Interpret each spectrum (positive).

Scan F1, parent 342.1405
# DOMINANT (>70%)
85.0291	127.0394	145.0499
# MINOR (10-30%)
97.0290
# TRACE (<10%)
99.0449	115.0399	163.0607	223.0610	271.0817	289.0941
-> Ion C12H24NO10+, likely [M+NH4]+ of C12H20O10; structure open. Eluted at 1.9 min.
Fragment ions: 85.0291 = C4H5O2+ | 97.0290 = C5H5O2+ | 99.0449 = C5H7O2+ | 115.0399 = C5H7O3+ | 127.0394 = C6H7O3+ | 145.0499 = C6H9O4+ | 163.0607 = C6H11O5+ | 223.0610 = C11H11O5+
Ranked candidates for C12H20O10 [M+NH4]+: bis-fructose 2',1:2,1'-dianhydride, OCC1OC2(COC3(CO2)OC(CO)C(O)C3O)C(O)C1O: 11% | OCC1OC(O)C(O)C(O)C1OC1OC2COC(C2O)C1O: 10% | OCC1OC2OCC3(OCC(O)C(O)C3O)OC2C(O)C1O: 10% | OCC1OC2OC3C(OC(CO)C(O)C3O)OC2C(O)C1O: 10% | OCC1OC2OCC3(OC(CO)C(O)C3O)OC2C(O)C1O: 9% | other: 50%

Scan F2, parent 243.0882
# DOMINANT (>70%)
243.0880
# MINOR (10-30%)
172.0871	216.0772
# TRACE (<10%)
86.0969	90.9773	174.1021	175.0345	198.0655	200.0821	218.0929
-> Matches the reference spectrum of lumichrome. Formula C12H10N4O2, ion [M+H]+, structure Cc1cc2nc3[nH]c(=O)[nH]c(=O)c3nc2cc1C. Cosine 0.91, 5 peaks. Eluted at 2.2 min.
Fragment ions: 172.0871 = C10H10N3+ (C2HNO2 lost) | 200.0821 = C11H10N3O+ (HNCO lost) | 216.0772 = C11H10N3O2+ (HCN lost) | 243.0880 = precursor

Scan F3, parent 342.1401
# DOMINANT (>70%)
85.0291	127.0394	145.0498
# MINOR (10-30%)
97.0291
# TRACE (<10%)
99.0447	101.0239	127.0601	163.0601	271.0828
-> Ion C12H24NO10+, likely [M+NH4]+ of C12H20O10; structure open. Eluted at 1.7 min.
Fragment ions: 85.0291 = C4H5O2+ | 97.0291 = C5H5O2+ | 99.0447 = C5H7O2+ | 127.0394 = C6H7O3+ | 145.0498 = C6H9O4+ | 163.0601 = C6H11O5+ | 271.0828 = C12H15O7+ (H9NO3 lost)
Ranked candidates for C12H20O10 [M+NH4]+: bis-fructose 2',1:2,1'-dianhydride, OCC1OC2(COC3(CO2)OC(CO)C(O)C3O)C(O)C1O: 11% | OCC1OC(O)C(O)C(O)C1OC1OC2COC(C2O)C1O: 10% | OCC1OC2OCC3(OCC(O)C(O)C3O)OC2C(O)C1O: 10% | OCC1OC2OC3C(OC(CO)C(O)C3O)OC2C(O)C1O: 10% | OCC1OC2OCC3(OC(CO)C(O)C3O)OC2C(O)C1O: 9% | other: 50%

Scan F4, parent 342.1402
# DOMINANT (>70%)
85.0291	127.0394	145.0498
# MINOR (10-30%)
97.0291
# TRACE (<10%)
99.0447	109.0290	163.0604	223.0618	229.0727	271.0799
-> Ion C12H24NO10+, likely [M+NH4]+ of C12H20O10; structure open. Eluted at 1.3 min.
Fragment ions: 85.0291 = C4H5O2+ | 97.0291 = C5H5O2+ | 99.0447 = C5H7O2+ | 109.0290 = C6H5O2+ | 127.0394 = C6H7O3+ | 145.0498 = C6H9O4+ | 163.0604 = C6H11O5+
Ranked candidates for C12H20O10 [M+NH4]+: bis-fructose 2',1:2,1'-dianhydride, OCC1OC2(COC3(CO2)OC(CO)C(O)C3O)C(O)C1O: 11% | OCC1OC(O)C(O)C(O)C1OC1OC2COC(C2O)C1O: 10% | OCC1OC2OCC3(OCC(O)C(O)C3O)OC2C(O)C1O: 10% | OCC1OC2OC3C(OC(CO)C(O)C3O)OC2C(O)C1O: 10% | OCC1OC2OCC3(OC(CO)C(O)C3O)OC2C(O)C1O: 9% | other: 50%

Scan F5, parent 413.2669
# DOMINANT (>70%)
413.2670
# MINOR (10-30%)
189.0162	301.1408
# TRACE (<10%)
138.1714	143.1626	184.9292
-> Ion C24H38NaO4+, likely [M+Na]+ of C24H38O4; structure open. Eluted at 5.2 min.
Fragment ions: 189.0162 = C8H6NaO4+ | 301.1408 = C16H22NaO4+ | 413.2670 = precursor
Ranked candidates for C24H38O4 [M+Na]+: Dioctyl Phthalate, CCCCCCCCOC(=O)c1ccccc1C(=O)OCCCCCCCC: 30% | Diisooctyl phthalate, CC(C)CCCCCOC(=O)c1ccccc1C(=O)OCCCCCC(C)C: 13% | bis(2-methylheptyl) benzene-1,2-dicarboxylate, CCCCCC(C)COC(=O)c1ccccc1C(=O)OCC(C)CCCCC: 3% | other: 54%

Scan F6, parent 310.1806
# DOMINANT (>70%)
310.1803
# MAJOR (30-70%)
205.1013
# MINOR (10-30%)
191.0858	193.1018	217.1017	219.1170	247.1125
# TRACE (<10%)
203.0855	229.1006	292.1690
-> Composition C20H24NO2+; not identified further. Eluted at 4.9 min.
Fragment ions: 191.0858 = C15H11+ | 193.1018 = C15H13+ | 205.1013 = C16H13+ | 217.1017 = C17H13+ (C3H11NO2 lost) | 219.1170 = C17H15+ (C3H9NO2 lost) | 247.1125 = C18H15O+ (C2H9NO lost) | 310.1803 = precursor

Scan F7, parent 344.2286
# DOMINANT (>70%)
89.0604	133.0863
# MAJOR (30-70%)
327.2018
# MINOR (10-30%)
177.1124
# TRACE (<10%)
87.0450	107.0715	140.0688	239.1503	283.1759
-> C14H30O8, seen as [M+NH4]+; assigned to heptaethylene glycol, OCCOCCOCCOCCOCCOCCOCCO. Class: Organooxygen compounds. Eluted at 3.1 min.
Fragment ions: 89.0604 = C4H9O2+ | 133.0863 = C6H13O3+ | 177.1124 = C8H17O4+ | 283.1759 = C12H27O7+ (C2H7NO lost) | 327.2018 = C14H31O8+ (NH3 lost)
Ranked candidates for C14H30O8 [M+NH4]+: heptaethylene glycol, OCCOCCOCCOCCOCCOCCOCCO: 96% | other: 4%

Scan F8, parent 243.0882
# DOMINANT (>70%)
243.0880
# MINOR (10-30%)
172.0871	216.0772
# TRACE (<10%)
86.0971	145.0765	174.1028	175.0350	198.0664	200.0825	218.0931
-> lumichrome, C12H10N4O2, [M+H]+, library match (level 2). SMILES [nH]1c(=O)[nH]c2nc3cc(C)c(C)cc3nc2c1=O. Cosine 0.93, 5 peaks. Eluted at 1.5 min.
Fragment ions: 172.0871 = C10H10N3+ (C2HNO2 lost) | 198.0664 = C11H8N3O+ (CH3NO lost) | 200.0825 = C11H10N3O+ (HNCO lost) | 216.0772 = C11H10N3O2+ (HCN lost) | 243.0880 = precursor

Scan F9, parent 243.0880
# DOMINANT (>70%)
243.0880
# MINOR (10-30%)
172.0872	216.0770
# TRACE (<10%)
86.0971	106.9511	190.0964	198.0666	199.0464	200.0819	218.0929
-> Neutral formula C12H10N4O2 ([M+H]+); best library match lumichrome, SMILES n1c2cc(C)c(C)cc2nc2c(=O)[nH]c(=O)[nH]c12. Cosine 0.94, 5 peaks. Eluted at 4.9 min.
Fragment ions: 172.0872 = C10H10N3+ (C2HNO2 lost) | 198.0666 = C11H8N3O+ (CH3NO lost) | 200.0819 = C11H10N3O+ (HNCO lost) | 216.0770 = C11H10N3O2+ (HCN lost) | 243.0880 = precursor

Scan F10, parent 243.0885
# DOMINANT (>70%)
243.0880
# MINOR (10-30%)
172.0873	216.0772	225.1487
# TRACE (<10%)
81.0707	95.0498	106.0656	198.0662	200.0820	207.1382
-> lumichrome, Cc1cc2nc3[nH]c(=O)[nH]c(=O)c3nc2cc1C or a close isomer (C12H10N4O2, [M+H]+). Eluted at 5.6 min.
Fragment ions: 95.0498 = C6H7O+ | 106.0656 = C7H8N+ | 172.0873 = C10H10N3+ (C2HNO2 lost) | 198.0662 = C11H8N3O+ (CH3NO lost) | 200.0820 = C11H10N3O+ (HNCO lost) | 216.0772 = C11H10N3O2+ (HCN lost) | 243.0880 = precursor
Ranked candidates for C12H10N4O2 [M+H]+: lumichrome, Cc1cc2nc3[nH]c(=O)[nH]c(=O)c3nc2cc1C: 29% | 8,9-dimethyl-1H-pyrimido[5,4-c]cinnoline-2,4-dione, Cc1cc2nnc3c(=O)[nH]c(=O)[nH]c3c2cc1C: 12% | 1,8-dimethylbenzo[g]pteridine-2,4-dione, Cc1ccc2nc3c(=O)[nH]c(=O)n(C)c3nc2c1: 5% | Cc1cc(C)c2nc3c(=O)[nH][nH]c(=O)c3nc2c1: 4% | other: 50%

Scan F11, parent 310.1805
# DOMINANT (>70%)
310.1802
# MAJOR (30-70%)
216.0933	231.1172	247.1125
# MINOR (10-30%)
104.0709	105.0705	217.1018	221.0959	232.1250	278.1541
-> Composition C20H24NO2+; not identified further. Class: Dibenzocycloheptenes. Eluted at 5.9 min.
Fragment ions: 104.0709 = C4H10NO2+ | 105.0705 = C8H9+ | 216.0933 = C17H12+• | 217.1018 = C17H13+ (C3H11NO2 lost) | 221.0959 = C16H13O+ (C4H11NO lost) | 231.1172 = C18H15+ (C2H9NO2 lost) | 232.1250 = C18H16+• | 247.1125 = C18H15O+ (C2H9NO lost) | 278.1541 = C19H20NO+ (CH4O lost) | 310.1802 = precursor

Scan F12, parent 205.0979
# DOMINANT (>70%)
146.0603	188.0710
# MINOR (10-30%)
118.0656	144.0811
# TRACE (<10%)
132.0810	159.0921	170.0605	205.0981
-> C11H12N2O2, seen as [M+H]+. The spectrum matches Tryptophan, NC(Cc1c[nH]c2ccccc12)C(=O)O (MSI level 2). Alternative with the same formula: O=C(O)CNCc1c[nH]c2ccccc12. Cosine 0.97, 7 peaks. Eluted at 1.9 min.
Fragment ions: 118.0656 = C8H8N+ (C3H5NO2 lost) | 132.0810 = C9H10N+ (C2H3NO2 lost) | 144.0811 = C10H10N+ (CH3NO2 lost) | 146.0603 = C9H8NO+ (C2H5NO lost) | 159.0921 = C10H11N2+ (CH2O2 lost) | 170.0605 = C11H8NO+ (H2O + NH3 lost) | 188.0710 = C11H10NO2+ (NH3 lost) | 205.0981 = precursor

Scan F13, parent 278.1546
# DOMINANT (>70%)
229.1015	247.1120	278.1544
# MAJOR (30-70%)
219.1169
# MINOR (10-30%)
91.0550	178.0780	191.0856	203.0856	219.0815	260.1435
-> Ion C19H20NO+, likely [M+H]+ of C19H19NO; structure open. Eluted at 5.3 min.
Fragment ions: 91.0550 = C7H7+ | 178.0780 = C14H10+• | 191.0856 = C15H11+ (C4H9NO lost) | 203.0856 = C16H11+ (C3H9NO lost) | 219.0815 = C16H11O+ (C3H9N lost) | 219.1169 = C17H15+ (C2H5NO lost) | 229.1015 = C18H13+ (CH7NO lost) | 247.1120 = C18H15O+ (CH5N lost) | 260.1435 = C19H18N+ (H2O lost) | 278.1544 = precursor
Ranked candidates for C19H19NO [M+H]+: CNCCC=C1c2ccccc2C2OC2c2ccccc21 (in silico): 10% | CNCCC=C1c2ccccc2CC(=O)c2ccccc21 (in silico): 4% | other: 86%

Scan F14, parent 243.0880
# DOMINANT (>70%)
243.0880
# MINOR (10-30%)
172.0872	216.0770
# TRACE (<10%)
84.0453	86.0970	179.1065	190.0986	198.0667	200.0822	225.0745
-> Neutral formula C12H10N4O2 ([M+H]+); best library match lumichrome, SMILES Cc1cc2nc3[nH]c(=O)[nH]c(=O)c3nc2cc1C. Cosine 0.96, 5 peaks. Eluted at 1.4 min.
Fragment ions: 172.0872 = C10H10N3+ (C2HNO2 lost) | 198.0667 = C11H8N3O+ (CH3NO lost) | 200.0822 = C11H10N3O+ (HNCO lost) | 216.0770 = C11H10N3O2+ (HCN lost) | 243.0880 = precursor

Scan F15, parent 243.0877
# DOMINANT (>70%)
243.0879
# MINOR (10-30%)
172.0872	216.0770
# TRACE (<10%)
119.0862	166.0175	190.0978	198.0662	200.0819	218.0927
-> lumichrome, C12H10N4O2, [M+H]+, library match (level 2). SMILES c12nc3cc(C)c(C)cc3nc1[nH]c(=O)[nH]c2=O. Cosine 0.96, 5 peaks. Eluted at 3.9 min.
Fragment ions: 172.0872 = C10H10N3+ (C2HNO2 lost) | 198.0662 = C11H8N3O+ (CH3NO lost) | 200.0819 = C11H10N3O+ (HNCO lost) | 216.0770 = C11H10N3O2+ (HCN lost) | 243.0879 = precursor

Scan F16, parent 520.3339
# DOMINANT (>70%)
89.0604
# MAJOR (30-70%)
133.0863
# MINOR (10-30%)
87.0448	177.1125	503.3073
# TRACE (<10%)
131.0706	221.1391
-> [M+NH4]+, C22H46O12, OCCOCCOCCOCCOCCOCCOCCOCCOCCOCCOCCO, undecaethylene glycol [level 2]. Eluted at 3.9 min.
Fragment ions: 87.0448 = C4H7O2+ | 89.0604 = C4H9O2+ | 131.0706 = C6H11O3+ | 133.0863 = C6H13O3+ | 177.1125 = C8H17O4+ | 221.1391 = C10H21O5+ | 503.3073 = C22H47O12+ (NH3 lost)

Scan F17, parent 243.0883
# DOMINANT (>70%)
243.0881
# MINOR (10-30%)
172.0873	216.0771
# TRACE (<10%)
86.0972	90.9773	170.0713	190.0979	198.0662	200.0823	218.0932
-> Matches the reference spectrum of lumichrome. Formula C12H10N4O2, ion [M+H]+, structure Cc1cc2nc3c(=O)[nH]c(=O)[nH]c3nc2cc1C. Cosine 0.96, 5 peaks. Eluted at 1.9 min.
Fragment ions: 172.0873 = C10H10N3+ (C2HNO2 lost) | 198.0662 = C11H8N3O+ (CH3NO lost) | 200.0823 = C11H10N3O+ (HNCO lost) | 216.0771 = C11H10N3O2+ (HCN lost) | 243.0881 = precursor

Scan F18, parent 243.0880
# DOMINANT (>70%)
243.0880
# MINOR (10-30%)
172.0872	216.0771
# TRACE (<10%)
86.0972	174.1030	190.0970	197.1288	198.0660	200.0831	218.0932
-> lumichrome, C12H10N4O2, [M+H]+, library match (level 2). SMILES Cc1cc2nc3[nH]c(=O)[nH]c(=O)c3nc2cc1C. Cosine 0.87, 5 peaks. Eluted at 3.0 min.
Fragment ions: 172.0872 = C10H10N3+ (C2HNO2 lost) | 198.0660 = C11H8N3O+ (CH3NO lost) | 200.0831 = C11H10N3O+ (HNCO lost) | 216.0771 = C11H10N3O2+ (HCN lost) | 243.0880 = precursor

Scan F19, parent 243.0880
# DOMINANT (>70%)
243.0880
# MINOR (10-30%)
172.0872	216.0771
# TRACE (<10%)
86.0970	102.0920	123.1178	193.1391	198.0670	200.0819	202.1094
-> Neutral formula C12H10N4O2 ([M+H]+); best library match lumichrome, SMILES Cc1cc2nc3[nH]c(=O)[nH]c(=O)c3nc2cc1C. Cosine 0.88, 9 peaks. Eluted at 2.5 min.
Fragment ions: 172.0872 = C10H10N3+ (C2HNO2 lost) | 198.0670 = C11H8N3O+ (CH3NO lost) | 200.0819 = C11H10N3O+ (HNCO lost) | 216.0771 = C11H10N3O2+ (HCN lost) | 243.0880 = precursor

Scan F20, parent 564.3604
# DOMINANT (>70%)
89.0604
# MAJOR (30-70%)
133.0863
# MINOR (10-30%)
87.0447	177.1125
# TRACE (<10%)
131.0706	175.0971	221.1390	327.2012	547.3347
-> [M+NH4]+, C24H50O13, OCCOCCOCCOCCOCCOCCOCCOCCOCCOCCOCCOCCO, dodecaethylene glycol [level 2]. Eluted at 4.1 min.
Fragment ions: 87.0447 = C4H7O2+ | 89.0604 = C4H9O2+ | 131.0706 = C6H11O3+ | 133.0863 = C6H13O3+ | 175.0971 = C8H15O4+ | 177.1125 = C8H17O4+ | 221.1390 = C10H21O5+ | 547.3347 = C24H51O13+ (NH3 lost)

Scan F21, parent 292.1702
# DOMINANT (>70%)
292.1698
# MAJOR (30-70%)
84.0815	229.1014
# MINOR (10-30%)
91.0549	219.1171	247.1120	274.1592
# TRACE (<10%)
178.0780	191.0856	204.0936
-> Ion C20H22NO+, likely [M+H]+ of C20H21NO; structure open. Eluted at 5.3 min.
Fragment ions: 84.0815 = C5H10N+ | 91.0549 = C7H7+ | 178.0780 = C14H10+• | 191.0856 = C15H11+ | 204.0936 = C16H12+• | 219.1171 = C17H15+ (C3H7NO lost) | 229.1014 = C18H13+ (C2H9NO lost) | 247.1120 = C18H15O+ (C2H7N lost) | 274.1592 = C20H20N+ (H2O lost) | 292.1698 = precursor
Ranked candidates for C20H21NO [M+H]+: CN(C)CCC=C1c2ccccc2C2OC2c2ccccc21: 24% | CN(C)CCC=C1c2ccccc2CC(=O)c2ccccc21 (in silico): 14% | other: 62%

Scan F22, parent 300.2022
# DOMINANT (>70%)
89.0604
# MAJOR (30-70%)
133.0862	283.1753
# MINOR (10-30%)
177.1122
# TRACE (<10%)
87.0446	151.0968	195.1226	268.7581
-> C12H26O7, seen as [M+NH4]+; assigned to Hexaethylene glycol, OCCOCCOCCOCCOCCOCCO. Eluted at 2.8 min.
Fragment ions: 89.0604 = C4H9O2+ | 133.0862 = C6H13O3+ | 283.1753 = C12H27O7+ (NH3 lost)
Ranked candidates for C12H26O7 [M+NH4]+: Hexaethylene glycol, OCCOCCOCCOCCOCCOCCO: 95% | other: 5%

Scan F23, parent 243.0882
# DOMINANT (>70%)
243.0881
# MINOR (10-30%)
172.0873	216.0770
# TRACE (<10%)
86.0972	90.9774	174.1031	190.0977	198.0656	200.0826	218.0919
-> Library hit: lumichrome; C12H10N4O2; [M+H]+; Cc1cc2nc3[nH]c(=O)[nH]c(=O)c3nc2cc1C. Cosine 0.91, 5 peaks. Eluted at 1.9 min.
Fragment ions: 172.0873 = C10H10N3+ (C2HNO2 lost) | 200.0826 = C11H10N3O+ (HNCO lost) | 216.0770 = C11H10N3O2+ (HCN lost) | 243.0881 = precursor

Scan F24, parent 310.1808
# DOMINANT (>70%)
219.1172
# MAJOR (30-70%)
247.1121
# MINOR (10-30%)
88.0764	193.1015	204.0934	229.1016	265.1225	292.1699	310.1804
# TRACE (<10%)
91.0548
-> Composition C20H24NO2+; not identified further. Eluted at 5.1 min.
Fragment ions: 88.0764 = C4H10NO+ | 91.0548 = C7H7+ | 193.1015 = C15H13+ | 204.0934 = C16H12+• | 219.1172 = C17H15+ (C3H9NO2 lost) | 229.1016 = C18H13+ (C2H11NO2 lost) | 247.1121 = C18H15O+ (C2H9NO lost) | 265.1225 = C18H17O2+ (C2H7N lost) | 292.1699 = C20H22NO+ (H2O lost) | 310.1804 = precursor

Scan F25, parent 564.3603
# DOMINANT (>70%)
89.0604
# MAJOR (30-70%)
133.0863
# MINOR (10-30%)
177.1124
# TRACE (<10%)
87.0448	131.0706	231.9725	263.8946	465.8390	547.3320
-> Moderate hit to dodecaethylene glycol, OCCOCCOCCOCCOCCOCCOCCOCCOCCOCCOCCOCCO; C24H50O13 as [M+NH4]+. The formula is firmer than the structure. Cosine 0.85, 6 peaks. Eluted at 4.2 min.
Fragment ions: 87.0448 = C4H7O2+ | 89.0604 = C4H9O2+ | 131.0706 = C6H11O3+ | 133.0863 = C6H13O3+ | 177.1124 = C8H17O4+ | 547.3320 = C24H51O13+ (NH3 lost)

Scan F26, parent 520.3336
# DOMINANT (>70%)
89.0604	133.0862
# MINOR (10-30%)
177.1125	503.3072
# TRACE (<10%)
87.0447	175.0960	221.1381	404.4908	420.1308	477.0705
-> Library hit: undecaethylene glycol; C22H46O12; [M+NH4]+; OCCOCCOCCOCCOCCOCCOCCOCCOCCOCCOCCO. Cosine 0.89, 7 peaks. Eluted at 4.0 min.
Fragment ions: 87.0447 = C4H7O2+ | 89.0604 = C4H9O2+ | 133.0862 = C6H13O3+ | 177.1125 = C8H17O4+ | 221.1381 = C10H21O5+ | 503.3072 = C22H47O12+ (NH3 lost)

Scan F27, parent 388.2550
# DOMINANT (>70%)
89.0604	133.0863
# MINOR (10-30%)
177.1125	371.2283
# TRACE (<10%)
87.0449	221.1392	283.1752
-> C16H34O9, seen as [M+NH4]+; assigned to Octaethylene glycol, OCCOCCOCCOCCOCCOCCOCCOCCO. Eluted at 3.3 min.
Fragment ions: 89.0604 = C4H9O2+ | 133.0863 = C6H13O3+ | 177.1125 = C8H17O4+ | 371.2283 = C16H35O9+ (NH3 lost)
Ranked candidates for C16H34O9 [M+NH4]+: Octaethylene glycol, OCCOCCOCCOCCOCCOCCOCCOCCO: 91% | other: 9%

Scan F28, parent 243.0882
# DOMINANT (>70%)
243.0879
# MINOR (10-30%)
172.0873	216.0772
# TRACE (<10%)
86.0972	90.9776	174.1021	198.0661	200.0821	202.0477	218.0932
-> Level 2: lumichrome | C12H10N4O2 | [M+H]+ | Cc1cc2nc3[nH]c(=O)[nH]c(=O)c3nc2cc1C. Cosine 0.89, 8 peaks. Eluted at 2.6 min.
Fragment ions: 172.0873 = C10H10N3+ (C2HNO2 lost) | 198.0661 = C11H8N3O+ (CH3NO lost) | 200.0821 = C11H10N3O+ (HNCO lost) | 216.0772 = C11H10N3O2+ (HCN lost) | 243.0879 = precursor

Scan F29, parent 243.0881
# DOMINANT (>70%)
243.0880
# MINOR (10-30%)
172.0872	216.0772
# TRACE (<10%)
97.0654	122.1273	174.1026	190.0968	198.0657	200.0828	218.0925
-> C12H10N4O2, seen as [M+H]+. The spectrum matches lumichrome, Cc1cc2nc3[nH]c(=O)[nH]c(=O)c3nc2cc1C (MSI level 2). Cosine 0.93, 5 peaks. Eluted at 3.3 min.
Fragment ions: 172.0872 = C10H10N3+ (C2HNO2 lost) | 200.0828 = C11H10N3O+ (HNCO lost) | 216.0772 = C11H10N3O2+ (HCN lost) | 243.0880 = precursor

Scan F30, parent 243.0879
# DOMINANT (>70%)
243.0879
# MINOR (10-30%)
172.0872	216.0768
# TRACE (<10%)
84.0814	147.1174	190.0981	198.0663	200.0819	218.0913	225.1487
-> Putatively lumichrome (C12H10N4O2, [M+H]+): Cc1cc2nc3[nH]c(=O)[nH]c(=O)c3nc2cc1C. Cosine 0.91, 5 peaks. Eluted at 5.7 min.
Fragment ions: 172.0872 = C10H10N3+ (C2HNO2 lost) | 198.0663 = C11H8N3O+ (CH3NO lost) | 200.0819 = C11H10N3O+ (HNCO lost) | 216.0768 = C11H10N3O2+ (HCN lost) | 243.0879 = precursor

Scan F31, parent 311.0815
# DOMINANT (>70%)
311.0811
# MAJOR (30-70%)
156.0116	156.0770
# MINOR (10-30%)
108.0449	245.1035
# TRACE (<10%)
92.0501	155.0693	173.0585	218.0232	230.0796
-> [M+H]+ of Sulfadimethoxine (C12H14N4O4S); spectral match. COc1cc(NS(=O)(=O)c2ccc(N)cc2)nc(OC)n1. Eluted at 5.2 min.
Fragment ions: 92.0501 = C6H6N+ | 108.0449 = C6H6NO+ | 156.0116 = C6H6NO2S+ | 156.0770 = C6H10N3O2+ | 218.0232 = C6H8N3O4S+ (C6H7N lost) | 245.1035 = C12H13N4O2+ (H2O2S lost) | 311.0811 = precursor

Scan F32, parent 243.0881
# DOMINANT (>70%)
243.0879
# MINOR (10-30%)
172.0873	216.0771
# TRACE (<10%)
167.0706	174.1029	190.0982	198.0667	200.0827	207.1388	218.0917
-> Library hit: lumichrome; C12H10N4O2; [M+H]+; Cc1cc2nc3[nH]c(=O)[nH]c(=O)c3nc2cc1C. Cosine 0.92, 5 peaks. Eluted at 3.5 min.
Fragment ions: 172.0873 = C10H10N3+ (C2HNO2 lost) | 198.0667 = C11H8N3O+ (CH3NO lost) | 200.0827 = C11H10N3O+ (HNCO lost) | 216.0771 = C11H10N3O2+ (HCN lost) | 243.0879 = precursor

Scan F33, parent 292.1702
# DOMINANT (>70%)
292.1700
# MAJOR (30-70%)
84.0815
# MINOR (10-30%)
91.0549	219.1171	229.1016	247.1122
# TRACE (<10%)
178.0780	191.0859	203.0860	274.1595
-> Ion C20H22NO+, likely [M+H]+ of C20H21NO; structure open. Eluted at 5.4 min.
Fragment ions: 84.0815 = C5H10N+ | 91.0549 = C7H7+ | 178.0780 = C14H10+• | 191.0859 = C15H11+ | 203.0860 = C16H11+ (C4H11NO lost) | 219.1171 = C17H15+ (C3H7NO lost) | 229.1016 = C18H13+ (C2H9NO lost) | 247.1122 = C18H15O+ (C2H7N lost) | 274.1595 = C20H20N+ (H2O lost) | 292.1700 = precursor
Ranked candidates for C20H21NO [M+H]+: CN(C)CCC=C1c2ccccc2C2OC2c2ccccc21: 24% | CN(C)CCC=C1c2ccccc2CC(=O)c2ccccc21 (in silico): 14% | other: 62%

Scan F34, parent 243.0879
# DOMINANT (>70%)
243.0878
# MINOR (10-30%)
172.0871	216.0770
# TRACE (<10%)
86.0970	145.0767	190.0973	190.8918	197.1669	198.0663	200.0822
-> Level 2: lumichrome | C12H10N4O2 | [M+H]+ | Cc1cc2nc3[nH]c(=O)[nH]c(=O)c3nc2cc1C. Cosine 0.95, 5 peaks. Eluted at 4.3 min.
Fragment ions: 172.0871 = C10H10N3+ (C2HNO2 lost) | 198.0663 = C11H8N3O+ (CH3NO lost) | 200.0822 = C11H10N3O+ (HNCO lost) | 216.0770 = C11H10N3O2+ (HCN lost) | 243.0878 = precursor

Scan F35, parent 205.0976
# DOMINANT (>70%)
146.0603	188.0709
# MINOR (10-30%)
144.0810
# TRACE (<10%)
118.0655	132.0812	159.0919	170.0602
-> C11H12N2O2, seen as [M+H]+. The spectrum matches Tryptophan, NC(Cc1c[nH]c2ccccc12)C(=O)O (MSI level 2). Alternative with the same formula: O=C(O)CNCc1c[nH]c2ccccc12. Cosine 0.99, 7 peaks. Eluted at 2.0 min.
Fragment ions: 118.0655 = C8H8N+ (C3H5NO2 lost) | 132.0812 = C9H10N+ (C2H3NO2 lost) | 144.0810 = C10H10N+ (CH3NO2 lost) | 146.0603 = C9H8NO+ (C2H5NO lost) | 159.0919 = C10H11N2+ (CH2O2 lost) | 170.0602 = C11H8NO+ (H2O + NH3 lost) | 188.0709 = C11H10NO2+ (NH3 lost)

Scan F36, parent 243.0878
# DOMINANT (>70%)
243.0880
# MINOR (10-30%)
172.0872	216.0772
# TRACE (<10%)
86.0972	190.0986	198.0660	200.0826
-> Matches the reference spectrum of lumichrome. Formula C12H10N4O2, ion [M+H]+, structure Cc1cc2nc3[nH]c(=O)[nH]c(=O)c3nc2cc1C. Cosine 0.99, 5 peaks. Eluted at 4.6 min.
Fragment ions: 172.0872 = C10H10N3+ (C2HNO2 lost) | 198.0660 = C11H8N3O+ (CH3NO lost) | 200.0826 = C11H10N3O+ (HNCO lost) | 216.0772 = C11H10N3O2+ (HCN lost) | 243.0880 = precursor

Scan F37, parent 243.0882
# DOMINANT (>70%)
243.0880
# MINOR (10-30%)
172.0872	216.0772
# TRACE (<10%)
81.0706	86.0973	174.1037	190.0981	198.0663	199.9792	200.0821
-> Level 2: lumichrome | C12H10N4O2 | [M+H]+ | O=c1[nH]c(=O)c2nc3cc(C)c(C)cc3nc2[nH]1. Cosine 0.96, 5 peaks. Eluted at 3.1 min.
Fragment ions: 172.0872 = C10H10N3+ (C2HNO2 lost) | 198.0663 = C11H8N3O+ (CH3NO lost) | 200.0821 = C11H10N3O+ (HNCO lost) | 216.0772 = C11H10N3O2+ (HCN lost) | 243.0880 = precursor

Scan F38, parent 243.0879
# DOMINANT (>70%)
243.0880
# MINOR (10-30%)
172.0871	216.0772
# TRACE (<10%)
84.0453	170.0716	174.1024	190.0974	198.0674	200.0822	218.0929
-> Putatively lumichrome (C12H10N4O2, [M+H]+): Cc1cc2nc3[nH]c(=O)[nH]c(=O)c3nc2cc1C. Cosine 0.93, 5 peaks. Eluted at 2.3 min.
Fragment ions: 172.0871 = C10H10N3+ (C2HNO2 lost) | 198.0674 = C11H8N3O+ (CH3NO lost) | 200.0822 = C11H10N3O+ (HNCO lost) | 216.0772 = C11H10N3O2+ (HCN lost) | 243.0880 = precursor

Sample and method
Sample origin: Mus musculus
Mass spectrometer: Q Exactive
Preparation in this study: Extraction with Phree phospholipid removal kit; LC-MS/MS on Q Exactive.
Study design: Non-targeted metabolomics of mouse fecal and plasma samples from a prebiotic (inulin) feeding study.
Extract: Phree phospholipid removal kit
Treatment: inulin prebiotic
Material: plasma
Study: Plasma and Fecal Samples
Tags: metabolomics, plasma
Repository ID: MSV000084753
